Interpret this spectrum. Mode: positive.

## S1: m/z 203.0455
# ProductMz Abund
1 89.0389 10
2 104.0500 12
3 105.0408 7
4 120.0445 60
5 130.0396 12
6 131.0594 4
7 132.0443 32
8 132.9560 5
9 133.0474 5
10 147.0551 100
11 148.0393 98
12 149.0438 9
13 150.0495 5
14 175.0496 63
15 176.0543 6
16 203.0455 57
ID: Likely formula C10H6N2O3 ([M+H]+, ion C10H7N2O3+). Observed at 165 s.
Possible structures for C10H6N2O3 [M+H]+ (probability): 5-(1,3-benzoxazol-2-yl)-1,3-oxazol-4-one, O=C1N=COC1c1nc2ccccc2o1, p=0.07; O=c1[nH]c2c(=O)oc3ccccc3c2[nH]1 (in silico), p=0.03; something else, p=0.90
Peak assignments: 203.0455 C10H7N2O3+ precursor; 175.0496 C9H7N2O2+ loss of CO; 148.0393 C8H6NO2+ loss of C2HNO; 147.0551 C8H7N2O+ loss of C2O2; 132.0443 C8H6NO+ loss of C2HNO2; 131.0594 C8H7N2+ loss of C2O3; 120.0445 C7H6NO+ loss of C3HNO2; 104.0500 C7H6N+ loss of C3HNO3; 89.0389 C7H5+ loss of C3H2N2O3

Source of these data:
Listed for the study as a whole: Acremonium antarcticum, Acremonium blochii, Acremonium furcatum, Acremonium persicinum
Acquired on: impact HD
Preparation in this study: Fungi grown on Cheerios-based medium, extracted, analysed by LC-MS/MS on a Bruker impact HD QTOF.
Medium: Cheerios-based medium
Method: LC-MS/MS, Bruker impact HD
Data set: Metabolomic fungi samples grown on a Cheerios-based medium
